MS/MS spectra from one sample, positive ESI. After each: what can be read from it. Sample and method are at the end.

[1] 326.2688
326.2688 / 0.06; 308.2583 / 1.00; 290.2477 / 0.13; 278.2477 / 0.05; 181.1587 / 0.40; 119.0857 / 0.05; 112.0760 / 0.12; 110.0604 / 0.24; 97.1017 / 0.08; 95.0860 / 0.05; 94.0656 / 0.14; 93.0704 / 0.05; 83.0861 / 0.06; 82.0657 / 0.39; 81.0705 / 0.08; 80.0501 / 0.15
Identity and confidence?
Composition C19H36NO3+; not identified further. Eluted at 8.9 min.
Assigned peaks: m/z 326.2688 precursor | m/z 308.2583 C19H34NO2+ | m/z 290.2477 C19H32NO+ | m/z 278.2477 C18H32NO+ | m/z 181.1587 C12H21O+ | m/z 119.0857 C9H11+ | m/z 112.0760 C6H10NO+ | m/z 110.0604 C6H8NO+ | m/z 97.1017 C7H13+ | m/z 95.0860 C7H11+ | m/z 94.0656 C6H8N+ | m/z 93.0704 C7H9+ | m/z 83.0861 C6H11+ | m/z 82.0657 C5H8N+ | m/z 81.0705 C6H9+ | m/z 80.0501 C5H6N+

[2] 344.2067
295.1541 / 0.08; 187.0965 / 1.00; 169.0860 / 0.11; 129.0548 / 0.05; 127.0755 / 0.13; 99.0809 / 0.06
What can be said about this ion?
Ion C17H30NO6+, likely [M+NH4]+ of C17H26O6; structure open. Eluted at 9.0 min.
Assigned peaks: m/z 295.1541 C16H23O5+ | m/z 187.0965 C9H15O4+ | m/z 169.0860 C9H13O3+ | m/z 129.0548 C6H9O3+ | m/z 127.0755 C7H11O2+ | m/z 99.0809 C6H11O+

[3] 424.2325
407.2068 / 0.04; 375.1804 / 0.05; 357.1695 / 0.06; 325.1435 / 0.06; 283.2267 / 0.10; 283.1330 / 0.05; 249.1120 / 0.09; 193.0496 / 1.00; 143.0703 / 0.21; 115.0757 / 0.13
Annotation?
Ion C22H34NO7+, likely [M+NH4]+ of C22H30O7; structure open. Eluted at 9.0 min.
Assigned peaks: m/z 407.2068 C22H31O7+ | m/z 375.1804 C21H27O6+ | m/z 357.1695 C21H25O5+ | m/z 325.1435 C20H21O4+ | m/z 283.2267 C17H31O3+ | m/z 249.1120 C14H17O4+ | m/z 193.0496 C10H9O4+ | m/z 143.0703 C7H11O3+ | m/z 115.0757 C6H11O2+

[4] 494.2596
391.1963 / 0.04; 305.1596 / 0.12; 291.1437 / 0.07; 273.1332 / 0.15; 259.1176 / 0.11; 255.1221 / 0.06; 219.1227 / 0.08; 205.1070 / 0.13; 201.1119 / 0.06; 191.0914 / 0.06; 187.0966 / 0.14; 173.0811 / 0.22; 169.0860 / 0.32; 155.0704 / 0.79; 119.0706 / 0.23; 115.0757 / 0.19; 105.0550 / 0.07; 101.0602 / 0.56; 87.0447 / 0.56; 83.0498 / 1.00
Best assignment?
Ion C22H40NO11+, likely [M+NH4]+ of C22H36O11; structure open. Likely class: Carboxylic acids and derivatives. Eluted at 9.1 min.
Assigned peaks: m/z 391.1963 C18H31O9+ | m/z 305.1596 C14H25O7+ | m/z 291.1437 C13H23O7+ | m/z 273.1332 C13H21O6+ | m/z 259.1176 C12H19O6+ | m/z 255.1221 C13H19O5+ | m/z 219.1227 C10H19O5+ | m/z 205.1070 C9H17O5+ | m/z 201.1119 C10H17O4+ | m/z 191.0914 C8H15O5+ | m/z 187.0966 C9H15O4+ | m/z 173.0811 C8H13O4+ | m/z 169.0860 C9H13O3+ | m/z 155.0704 C8H11O3+ | m/z 119.0706 C5H11O3+ | m/z 115.0757 C6H11O2+ | m/z 105.0550 C4H9O3+ | m/z 101.0602 C5H9O2+ | m/z 87.0447 C4H7O2+ | m/z 83.0498 C5H7O+

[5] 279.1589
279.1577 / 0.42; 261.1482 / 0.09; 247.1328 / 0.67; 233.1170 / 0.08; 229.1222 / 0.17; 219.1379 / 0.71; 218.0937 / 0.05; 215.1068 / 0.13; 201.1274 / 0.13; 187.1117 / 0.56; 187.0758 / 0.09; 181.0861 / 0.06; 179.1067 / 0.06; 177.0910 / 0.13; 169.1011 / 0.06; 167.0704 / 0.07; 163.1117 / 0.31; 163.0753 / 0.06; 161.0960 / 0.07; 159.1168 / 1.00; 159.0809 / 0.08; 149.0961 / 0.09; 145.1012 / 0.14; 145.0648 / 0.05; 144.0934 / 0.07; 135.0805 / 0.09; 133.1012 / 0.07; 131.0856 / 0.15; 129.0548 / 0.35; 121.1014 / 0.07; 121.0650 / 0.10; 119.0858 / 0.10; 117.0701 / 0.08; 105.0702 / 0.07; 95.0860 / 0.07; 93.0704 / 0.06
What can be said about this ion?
Composition C16H23O4+; not identified further. Eluted at 9.1 min.
Assigned peaks: m/z 279.1577 precursor | m/z 261.1482 C16H21O3+ | m/z 247.1328 C15H19O3+ | m/z 233.1170 C14H17O3+ | m/z 229.1222 C15H17O2+ | m/z 219.1379 C14H19O2+ | m/z 215.1068 C14H15O2+ | m/z 201.1274 C14H17O+ | m/z 187.1117 C13H15O+ | m/z 181.0861 C10H13O3+ | m/z 179.1067 C11H15O2+ | m/z 177.0910 C11H13O2+ | m/z 169.1011 C13H13+ | m/z 167.0704 C9H11O3+ | m/z 163.1117 C11H15O+ | m/z 163.0753 C10H11O2+ | m/z 161.0960 C11H13O+ | m/z 159.1168 C12H15+ | m/z 159.0809 C11H11O+ | m/z 149.0961 C10H13O+ | m/z 145.1012 C11H13+ | m/z 145.0648 C10H9O+ | m/z 135.0805 C9H11O+ | m/z 133.1012 C10H13+ | m/z 131.0856 C10H11+ | m/z 129.0548 C6H9O3+ | m/z 121.1014 C9H13+ | m/z 121.0650 C8H9O+ | m/z 119.0858 C9H11+ | m/z 117.0701 C9H9+ | m/z 105.0702 C8H9+ | m/z 95.0860 C7H11+ | m/z 93.0704 C7H9+

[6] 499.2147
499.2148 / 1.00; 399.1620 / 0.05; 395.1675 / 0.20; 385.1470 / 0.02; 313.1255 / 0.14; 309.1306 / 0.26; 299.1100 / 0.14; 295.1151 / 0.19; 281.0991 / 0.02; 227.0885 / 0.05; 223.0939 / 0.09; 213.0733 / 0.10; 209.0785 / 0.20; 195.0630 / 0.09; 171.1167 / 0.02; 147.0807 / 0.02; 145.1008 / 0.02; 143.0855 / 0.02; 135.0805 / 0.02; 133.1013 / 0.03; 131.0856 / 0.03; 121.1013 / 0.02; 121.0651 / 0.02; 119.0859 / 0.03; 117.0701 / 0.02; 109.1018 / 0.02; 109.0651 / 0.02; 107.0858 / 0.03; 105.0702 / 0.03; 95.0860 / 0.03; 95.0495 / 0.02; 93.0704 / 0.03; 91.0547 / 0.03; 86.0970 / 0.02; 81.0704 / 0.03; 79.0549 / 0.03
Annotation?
Ion C22H36NaO11+, likely [M+Na]+ of C22H36O11; structure open. Eluted at 9.1 min.
Assigned peaks: m/z 499.2148 precursor | m/z 399.1620 C17H28NaO9+ | m/z 395.1675 C18H28NaO8+ | m/z 385.1470 C16H26NaO9+ | m/z 313.1255 C13H22NaO7+ | m/z 309.1306 C14H22NaO6+ | m/z 299.1100 C12H20NaO7+ | m/z 295.1151 C13H20NaO6+ | m/z 281.0991 C12H18NaO6+ | m/z 227.0885 C9H16NaO5+ | m/z 223.0939 C10H16NaO4+ | m/z 213.0733 C8H14NaO5+ | m/z 209.0785 C9H14NaO4+ | m/z 195.0630 C8H12NaO4+ | m/z 171.1167 C13H15+ | m/z 147.0807 C10H11O+ | m/z 145.1008 C11H13+ | m/z 143.0855 C11H11+ | m/z 135.0805 C9H11O+ | m/z 133.1013 C10H13+ | m/z 131.0856 C10H11+ | m/z 121.1013 C9H13+ | m/z 121.0651 C8H9O+ | m/z 119.0859 C9H11+ | m/z 117.0701 C9H9+ | m/z 109.1018 C8H13+ | m/z 109.0651 C7H9O+ | m/z 107.0858 C8H11+ | m/z 105.0702 C8H9+ | m/z 95.0860 C7H11+ | m/z 95.0495 C6H7O+ | m/z 93.0704 C7H9+ | m/z 91.0547 C7H7+ | m/z 81.0704 C6H9+ | m/z 79.0549 C6H7+

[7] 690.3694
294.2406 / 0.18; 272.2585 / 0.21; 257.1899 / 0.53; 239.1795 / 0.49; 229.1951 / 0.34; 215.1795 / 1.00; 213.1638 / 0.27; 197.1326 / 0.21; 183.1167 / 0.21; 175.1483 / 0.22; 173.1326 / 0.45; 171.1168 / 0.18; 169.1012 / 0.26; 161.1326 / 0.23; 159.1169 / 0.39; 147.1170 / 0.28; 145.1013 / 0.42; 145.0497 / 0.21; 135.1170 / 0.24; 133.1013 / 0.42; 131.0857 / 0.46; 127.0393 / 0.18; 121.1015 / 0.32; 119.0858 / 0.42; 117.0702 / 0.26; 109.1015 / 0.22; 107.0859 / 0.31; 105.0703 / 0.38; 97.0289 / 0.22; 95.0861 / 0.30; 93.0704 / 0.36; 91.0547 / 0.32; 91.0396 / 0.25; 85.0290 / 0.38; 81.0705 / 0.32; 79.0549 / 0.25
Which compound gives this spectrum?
Composition C33H56NO14+; not identified further. Likely class: Glycerolipids. Eluted at 9.1 min.
Assigned peaks: m/z 272.2585 C16H34NO2+ | m/z 257.1899 C18H25O+ | m/z 239.1795 C18H23+ | m/z 229.1951 C17H25+ | m/z 215.1795 C16H23+ | m/z 213.1638 C16H21+ | m/z 197.1326 C15H17+ | m/z 183.1167 C14H15+ | m/z 175.1483 C13H19+ | m/z 173.1326 C13H17+ | m/z 171.1168 C13H15+ | m/z 169.1012 C13H13+ | m/z 161.1326 C12H17+ | m/z 159.1169 C12H15+ | m/z 147.1170 C11H15+ | m/z 145.1013 C11H13+ | m/z 145.0497 C6H9O4+ | m/z 135.1170 C10H15+ | m/z 133.1013 C10H13+ | m/z 131.0857 C10H11+ | m/z 127.0393 C6H7O3+ | m/z 121.1015 C9H13+ | m/z 119.0858 C9H11+ | m/z 117.0702 C9H9+ | m/z 109.1015 C8H13+ | m/z 107.0859 C8H11+ | m/z 105.0703 C8H9+ | m/z 97.0289 C5H5O2+ | m/z 95.0861 C7H11+ | m/z 93.0704 C7H9+ | m/z 91.0547 C7H7+ | m/z 91.0396 C3H7O3+ | m/z 85.0290 C4H5O2+ | m/z 81.0705 C6H9+ | m/z 79.0549 C6H7+

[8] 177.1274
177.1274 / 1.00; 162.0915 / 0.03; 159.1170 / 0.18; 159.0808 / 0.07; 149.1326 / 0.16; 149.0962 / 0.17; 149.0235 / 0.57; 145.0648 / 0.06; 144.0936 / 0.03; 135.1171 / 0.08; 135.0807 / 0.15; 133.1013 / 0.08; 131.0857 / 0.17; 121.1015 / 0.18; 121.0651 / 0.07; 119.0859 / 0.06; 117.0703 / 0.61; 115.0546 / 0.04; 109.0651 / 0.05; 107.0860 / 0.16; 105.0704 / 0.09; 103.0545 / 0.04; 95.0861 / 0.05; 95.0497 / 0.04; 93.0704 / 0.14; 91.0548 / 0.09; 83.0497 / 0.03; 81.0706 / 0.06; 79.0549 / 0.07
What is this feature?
Composition C12H17O+; not identified further. Eluted at 9.1 min.
Assigned peaks: m/z 177.1274 precursor | m/z 159.1170 C12H15+ | m/z 149.1326 C11H17+ | m/z 149.0962 C10H13O+ | m/z 135.1171 C10H15+ | m/z 135.0807 C9H11O+ | m/z 133.1013 C10H13+ | m/z 131.0857 C10H11+ | m/z 121.1015 C9H13+ | m/z 121.0651 C8H9O+ | m/z 119.0859 C9H11+ | m/z 117.0703 C9H9+ | m/z 115.0546 C9H7+ | m/z 109.0651 C7H9O+ | m/z 107.0860 C8H11+ | m/z 105.0704 C8H9+ | m/z 103.0545 C8H7+ | m/z 95.0861 C7H11+ | m/z 95.0497 C6H7O+ | m/z 93.0704 C7H9+ | m/z 91.0548 C7H7+ | m/z 83.0497 C5H7O+ | m/z 81.0706 C6H9+ | m/z 79.0549 C6H7+

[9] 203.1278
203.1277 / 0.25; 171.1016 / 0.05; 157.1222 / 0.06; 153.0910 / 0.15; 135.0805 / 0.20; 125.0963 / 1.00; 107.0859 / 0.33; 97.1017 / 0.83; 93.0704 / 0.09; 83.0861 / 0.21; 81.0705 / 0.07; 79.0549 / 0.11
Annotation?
Composition C10H19O4+; not identified further. May be an in-source fragment. Eluted at 9.2 min.
Assigned peaks: m/z 203.1277 precursor | m/z 171.1016 C9H15O3+ | m/z 157.1222 C9H17O2+ | m/z 153.0910 C9H13O2+ | m/z 135.0805 C9H11O+ | m/z 125.0963 C8H13O+ | m/z 107.0859 C8H11+ | m/z 97.1017 C7H13+ | m/z 93.0704 C7H9+ | m/z 83.0861 C6H11+ | m/z 81.0705 C6H9+ | m/z 79.0549 C6H7+

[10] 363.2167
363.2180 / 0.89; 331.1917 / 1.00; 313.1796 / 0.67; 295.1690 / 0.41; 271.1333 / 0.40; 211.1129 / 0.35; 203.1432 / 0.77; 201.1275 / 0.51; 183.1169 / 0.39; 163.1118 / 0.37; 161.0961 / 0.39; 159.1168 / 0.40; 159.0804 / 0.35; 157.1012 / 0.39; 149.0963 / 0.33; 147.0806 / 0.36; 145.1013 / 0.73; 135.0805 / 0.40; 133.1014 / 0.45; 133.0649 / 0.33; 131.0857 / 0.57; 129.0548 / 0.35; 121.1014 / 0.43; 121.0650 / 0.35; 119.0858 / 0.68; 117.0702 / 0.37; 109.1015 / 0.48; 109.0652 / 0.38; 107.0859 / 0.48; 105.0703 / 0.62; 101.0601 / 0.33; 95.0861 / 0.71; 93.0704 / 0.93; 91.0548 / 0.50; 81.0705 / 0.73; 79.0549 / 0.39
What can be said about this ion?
Ion C21H31O5+, likely [M+H]+ of C21H30O5; structure open. Eluted at 9.2 min.
Assigned peaks: m/z 363.2180 precursor | m/z 331.1917 C20H27O4+ | m/z 313.1796 C20H25O3+ | m/z 295.1690 C20H23O2+ | m/z 203.1432 C14H19O+ | m/z 201.1275 C14H17O+ | m/z 183.1169 C14H15+ | m/z 163.1118 C11H15O+ | m/z 161.0961 C11H13O+ | m/z 159.1168 C12H15+ | m/z 159.0804 C11H11O+ | m/z 157.1012 C12H13+ | m/z 149.0963 C10H13O+ | m/z 147.0806 C10H11O+ | m/z 145.1013 C11H13+ | m/z 135.0805 C9H11O+ | m/z 133.1014 C10H13+ | m/z 133.0649 C9H9O+ | m/z 131.0857 C10H11+ | m/z 129.0548 C6H9O3+ | m/z 121.1014 C9H13+ | m/z 121.0650 C8H9O+ | m/z 119.0858 C9H11+ | m/z 117.0702 C9H9+ | m/z 109.1015 C8H13+ | m/z 109.0652 C7H9O+ | m/z 107.0859 C8H11+ | m/z 105.0703 C8H9+ | m/z 101.0601 C5H9O2+ | m/z 95.0861 C7H11+ | m/z 93.0704 C7H9+ | m/z 91.0548 C7H7+ | m/z 81.0705 C6H9+ | m/z 79.0549 C6H7+
Possible structures for C21H30O5 [M+H]+ (probability): COC1C=C(CCC2(C)C(C)CCC3(C)C(C(=O)O)=CCCC32)C(=O)O1, p=0.06 | COC1OC(=O)C=C1CCC1(C)C(C)CCC2(C)C(C(=O)O)=CCCC21, p=0.04 | none of these, p=0.90

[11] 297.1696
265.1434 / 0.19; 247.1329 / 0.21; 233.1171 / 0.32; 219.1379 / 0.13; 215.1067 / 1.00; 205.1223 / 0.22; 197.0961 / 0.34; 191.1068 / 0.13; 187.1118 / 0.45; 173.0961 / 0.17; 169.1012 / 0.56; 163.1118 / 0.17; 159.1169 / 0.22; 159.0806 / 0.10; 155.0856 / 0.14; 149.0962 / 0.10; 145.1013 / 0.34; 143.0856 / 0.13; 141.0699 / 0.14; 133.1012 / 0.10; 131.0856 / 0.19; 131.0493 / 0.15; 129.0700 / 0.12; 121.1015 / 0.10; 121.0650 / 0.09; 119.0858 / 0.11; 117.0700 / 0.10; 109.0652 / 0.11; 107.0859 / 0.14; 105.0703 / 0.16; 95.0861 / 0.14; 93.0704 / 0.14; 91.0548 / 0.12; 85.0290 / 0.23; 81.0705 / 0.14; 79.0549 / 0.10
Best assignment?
Ion C16H25O5+, likely [M+H]+ of C16H24O5; structure open. Eluted at 9.2 min.
Assigned peaks: m/z 265.1434 C15H21O4+ | m/z 247.1329 C15H19O3+ | m/z 233.1171 C14H17O3+ | m/z 219.1379 C14H19O2+ | m/z 215.1067 C14H15O2+ | m/z 205.1223 C13H17O2+ | m/z 197.0961 C14H13O+ | m/z 191.1068 C12H15O2+ | m/z 187.1118 C13H15O+ | m/z 169.1012 C13H13+ | m/z 163.1118 C11H15O+ | m/z 159.1169 C12H15+ | m/z 159.0806 C11H11O+ | m/z 155.0856 C12H11+ | m/z 149.0962 C10H13O+ | m/z 145.1013 C11H13+ | m/z 143.0856 C11H11+ | m/z 141.0699 C11H9+ | m/z 133.1012 C10H13+ | m/z 131.0856 C10H11+ | m/z 131.0493 C9H7O+ | m/z 129.0700 C10H9+ | m/z 121.1015 C9H13+ | m/z 121.0650 C8H9O+ | m/z 119.0858 C9H11+ | m/z 117.0700 C9H9+ | m/z 109.0652 C7H9O+ | m/z 107.0859 C8H11+ | m/z 105.0703 C8H9+ | m/z 95.0861 C7H11+ | m/z 93.0704 C7H9+ | m/z 91.0548 C7H7+ | m/z 85.0290 C4H5O2+ | m/z 81.0705 C6H9+ | m/z 79.0549 C6H7+

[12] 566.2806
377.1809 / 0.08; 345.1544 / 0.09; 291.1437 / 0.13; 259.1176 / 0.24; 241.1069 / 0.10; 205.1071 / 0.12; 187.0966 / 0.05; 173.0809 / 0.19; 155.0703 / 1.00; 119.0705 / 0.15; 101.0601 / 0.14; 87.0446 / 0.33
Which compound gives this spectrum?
Ion C25H44NO13+, likely [M+NH4]+ of C25H40O13; structure open. Likely class: Carboxylic acids and derivatives. Eluted at 9.2 min.
Assigned peaks: m/z 377.1809 C17H29O9+ | m/z 345.1544 C16H25O8+ | m/z 291.1437 C13H23O7+ | m/z 259.1176 C12H19O6+ | m/z 241.1069 C12H17O5+ | m/z 205.1071 C9H17O5+ | m/z 187.0966 C9H15O4+ | m/z 173.0809 C8H13O4+ | m/z 155.0703 C8H11O3+ | m/z 119.0705 C5H11O3+ | m/z 101.0601 C5H9O2+ | m/z 87.0446 C4H7O2+
Possible structures for C25H40O13 [M+NH4]+ (probability): COC(=O)CC(C)OC(=O)CC(C)OC(=O)CC(C)OC(=O)CC(C)OC(=O)CC(C)OC(=O)CC(C)O (in silico), p=0.16 | none of these, p=0.84

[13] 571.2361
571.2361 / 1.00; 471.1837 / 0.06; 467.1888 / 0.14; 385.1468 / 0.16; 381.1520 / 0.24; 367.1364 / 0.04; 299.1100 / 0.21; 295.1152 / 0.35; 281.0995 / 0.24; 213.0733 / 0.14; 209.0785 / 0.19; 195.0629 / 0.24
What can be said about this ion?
Ion C25H40NaO13+, likely [M+Na]+ of C25H40O13; structure open. Likely class: Carboxylic acids and derivatives. Eluted at 9.2 min.
Assigned peaks: m/z 571.2361 precursor | m/z 471.1837 C20H32NaO11+ | m/z 467.1888 C21H32NaO10+ | m/z 385.1468 C16H26NaO9+ | m/z 381.1520 C17H26NaO8+ | m/z 367.1364 C16H24NaO8+ | m/z 299.1100 C12H20NaO7+ | m/z 295.1152 C13H20NaO6+ | m/z 281.0995 C12H18NaO6+ | m/z 213.0733 C8H14NaO5+ | m/z 209.0785 C9H14NaO4+ | m/z 195.0629 C8H12NaO4+
Possible structures for C25H40O13 [M+Na]+ (probability): COC(=O)CC(C)OC(=O)CC(C)OC(=O)CC(C)OC(=O)CC(C)OC(=O)CC(C)OC(=O)CC(C)O (in silico), p=0.18 | CCC(O)C(=O)OC(CC)C(=O)OC(CC)C(=O)OC(CC)C(=O)OC(CC)C(=O)OC(CC)C(=O)OC, p=0.04 | none of these, p=0.78

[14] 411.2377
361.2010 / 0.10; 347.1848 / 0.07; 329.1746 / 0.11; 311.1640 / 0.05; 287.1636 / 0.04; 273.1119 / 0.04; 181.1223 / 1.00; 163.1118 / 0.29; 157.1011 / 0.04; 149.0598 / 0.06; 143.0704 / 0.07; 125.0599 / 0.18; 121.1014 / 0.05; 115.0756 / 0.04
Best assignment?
Ion C22H35O7+, likely [M+H]+ of C22H34O7; structure open. Eluted at 9.3 min.
Assigned peaks: m/z 361.2010 C21H29O5+ | m/z 347.1848 C20H27O5+ | m/z 329.1746 C20H25O4+ | m/z 311.1640 C20H23O3+ | m/z 181.1223 C11H17O2+ | m/z 163.1118 C11H15O+ | m/z 157.1011 C12H13+ | m/z 149.0598 C9H9O2+ | m/z 143.0704 C7H11O3+ | m/z 125.0599 C7H9O2+ | m/z 121.1014 C9H13+ | m/z 115.0756 C6H11O2+

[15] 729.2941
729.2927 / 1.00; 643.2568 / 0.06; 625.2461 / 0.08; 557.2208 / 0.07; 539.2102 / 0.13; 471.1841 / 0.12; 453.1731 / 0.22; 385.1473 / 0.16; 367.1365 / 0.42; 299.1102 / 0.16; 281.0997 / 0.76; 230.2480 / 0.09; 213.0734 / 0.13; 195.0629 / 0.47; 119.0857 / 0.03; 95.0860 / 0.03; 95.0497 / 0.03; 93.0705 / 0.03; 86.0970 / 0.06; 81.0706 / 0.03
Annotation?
Ion C32H50NaO17+, likely [M+Na]+ of C32H50O17; structure open. Likely class: Carboxylic acids and derivatives. Eluted at 9.3 min.
Assigned peaks: m/z 729.2927 precursor | m/z 643.2568 C28H44NaO15+ | m/z 625.2461 C28H42NaO14+ | m/z 557.2208 C24H38NaO13+ | m/z 539.2102 C24H36NaO12+ | m/z 471.1841 C20H32NaO11+ | m/z 453.1731 C20H30NaO10+ | m/z 385.1473 C16H26NaO9+ | m/z 367.1365 C16H24NaO8+ | m/z 299.1102 C12H20NaO7+ | m/z 281.0997 C12H18NaO6+ | m/z 213.0734 C8H14NaO5+ | m/z 195.0629 C8H12NaO4+ | m/z 119.0857 C9H11+ | m/z 95.0860 C7H11+ | m/z 95.0497 C6H7O+ | m/z 93.0705 C7H9+ | m/z 81.0706 C6H9+
Possible structures for C32H50O17 [M+Na]+ (probability): CC(O)CC(=O)OC(C)CC(=O)OC(C)CC(=O)OC(C)CC(=O)OC(C)CC(=O)OC(C)CC(=O)OC(C)CC(=O)OC(C)CC(=O)O (in silico), p=0.21 | CCC(O)C(=O)OC(CC)C(=O)OC(CC)C(=O)OC(CC)C(=O)OC(CC)C(=O)OC(CC)C(=O)OC(CC)C(=O)OC(CC)C(=O)O, p=0.07 | none of these, p=0.72

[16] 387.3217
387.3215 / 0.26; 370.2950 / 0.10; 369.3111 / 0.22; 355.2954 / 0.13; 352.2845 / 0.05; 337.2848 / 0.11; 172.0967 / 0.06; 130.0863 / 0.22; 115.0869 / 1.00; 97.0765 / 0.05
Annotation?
Ion C21H43N2O4+, likely [M+H]+ of C21H42N2O4; structure open. Likely class: Carboxylic acids and derivatives. Eluted at 9.3 min.
Assigned peaks: m/z 387.3215 precursor | m/z 370.2950 C21H40NO4+ | m/z 369.3111 C21H41N2O3+ | m/z 355.2954 C20H39N2O3+ | m/z 352.2845 C21H38NO3+ | m/z 337.2848 C20H37N2O2+ | m/z 172.0967 C8H14NO3+ | m/z 130.0863 C6H12NO2+ | m/z 115.0869 C5H11N2O+ | m/z 97.0765 C5H9N2+

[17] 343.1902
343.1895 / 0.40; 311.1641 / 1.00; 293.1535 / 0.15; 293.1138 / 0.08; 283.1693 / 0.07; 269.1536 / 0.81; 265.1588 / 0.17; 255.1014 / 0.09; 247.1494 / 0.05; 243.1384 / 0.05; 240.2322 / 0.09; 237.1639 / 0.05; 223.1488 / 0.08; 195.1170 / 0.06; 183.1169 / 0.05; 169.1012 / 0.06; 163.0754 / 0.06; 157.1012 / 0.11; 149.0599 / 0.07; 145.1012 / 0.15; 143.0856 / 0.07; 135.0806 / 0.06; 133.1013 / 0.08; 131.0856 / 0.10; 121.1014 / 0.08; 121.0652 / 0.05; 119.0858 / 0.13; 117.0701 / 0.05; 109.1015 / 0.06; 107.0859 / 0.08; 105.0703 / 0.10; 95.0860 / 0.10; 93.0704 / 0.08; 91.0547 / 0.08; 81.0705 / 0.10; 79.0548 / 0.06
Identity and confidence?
Composition C21H27O4+; not identified further. Eluted at 9.4 min.
Assigned peaks: m/z 343.1895 precursor | m/z 311.1641 C20H23O3+ | m/z 293.1535 C20H21O2+ | m/z 283.1693 C19H23O2+ | m/z 269.1536 C18H21O2+ | m/z 265.1588 C19H21O+ | m/z 255.1014 C16H15O3+ | m/z 243.1384 C16H19O2+ | m/z 237.1639 C18H21+ | m/z 223.1488 C17H19+ | m/z 195.1170 C15H15+ | m/z 183.1169 C14H15+ | m/z 169.1012 C13H13+ | m/z 163.0754 C10H11O2+ | m/z 157.1012 C12H13+ | m/z 149.0599 C9H9O2+ | m/z 145.1012 C11H13+ | m/z 143.0856 C11H11+ | m/z 135.0806 C9H11O+ | m/z 133.1013 C10H13+ | m/z 131.0856 C10H11+ | m/z 121.1014 C9H13+ | m/z 121.0652 C8H9O+ | m/z 119.0858 C9H11+ | m/z 117.0701 C9H9+ | m/z 109.1015 C8H13+ | m/z 107.0859 C8H11+ | m/z 105.0703 C8H9+ | m/z 95.0860 C7H11+ | m/z 93.0704 C7H9+ | m/z 91.0547 C7H7+ | m/z 81.0705 C6H9+ | m/z 79.0548 C6H7+

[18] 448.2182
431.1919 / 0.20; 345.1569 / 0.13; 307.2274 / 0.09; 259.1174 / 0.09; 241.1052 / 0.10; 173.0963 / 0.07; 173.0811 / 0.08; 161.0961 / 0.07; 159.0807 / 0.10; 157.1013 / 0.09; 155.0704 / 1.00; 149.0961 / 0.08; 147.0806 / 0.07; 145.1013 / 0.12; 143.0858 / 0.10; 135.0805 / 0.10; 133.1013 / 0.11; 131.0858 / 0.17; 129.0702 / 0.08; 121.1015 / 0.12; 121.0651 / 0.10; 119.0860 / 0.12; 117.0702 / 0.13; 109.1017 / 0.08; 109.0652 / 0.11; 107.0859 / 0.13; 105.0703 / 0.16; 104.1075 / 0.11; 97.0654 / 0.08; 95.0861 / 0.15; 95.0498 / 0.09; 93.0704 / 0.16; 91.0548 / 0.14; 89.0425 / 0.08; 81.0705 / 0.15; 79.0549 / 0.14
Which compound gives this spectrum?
Ion C20H34NO10+, likely [M+NH4]+ of C20H30O10; structure open. Eluted at 9.4 min.
Assigned peaks: m/z 431.1919 C20H31O10+ | m/z 345.1569 C19H23NO5+• | m/z 307.2274 C19H31O3+ | m/z 259.1174 C12H19O6+ | m/z 173.0963 C12H13O+ | m/z 173.0811 C8H13O4+ | m/z 161.0961 C11H13O+ | m/z 159.0807 C11H11O+ | m/z 157.1013 C12H13+ | m/z 155.0704 C8H11O3+ | m/z 149.0961 C10H13O+ | m/z 147.0806 C10H11O+ | m/z 145.1013 C11H13+ | m/z 143.0858 C11H11+ | m/z 135.0805 C9H11O+ | m/z 133.1013 C10H13+ | m/z 131.0858 C10H11+ | m/z 129.0702 C10H9+ | m/z 121.1015 C9H13+ | m/z 121.0651 C8H9O+ | m/z 119.0860 C9H11+ | m/z 117.0702 C9H9+ | m/z 109.1017 C8H13+ | m/z 109.0652 C7H9O+ | m/z 107.0859 C8H11+ | m/z 105.0703 C8H9+ | m/z 97.0654 C6H9O+ | m/z 95.0861 C7H11+ | m/z 95.0498 C6H7O+ | m/z 93.0704 C7H9+ | m/z 91.0548 C7H7+ | m/z 81.0705 C6H9+ | m/z 79.0549 C6H7+
Possible structures for C20H30O10 [M+NH4]+ (probability): CC1CC(=O)OC(C)CC(=O)OC(C)CC(=O)OC(C)CC(=O)OC(C)CC(=O)O1, p=0.47 | none of these, p=0.53

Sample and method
Organism listed for the study: Lingulodinium
MS platform: Q Exactive
Preparation in this study: PPL solid-phase extraction of seawater DOM and sea spray aerosol samples; untargeted LC-MS/MS on a Q Exactive in positive mode.
Method: positive mode
Material: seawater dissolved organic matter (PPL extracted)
Setting: coastal pier, red tide bloom
Data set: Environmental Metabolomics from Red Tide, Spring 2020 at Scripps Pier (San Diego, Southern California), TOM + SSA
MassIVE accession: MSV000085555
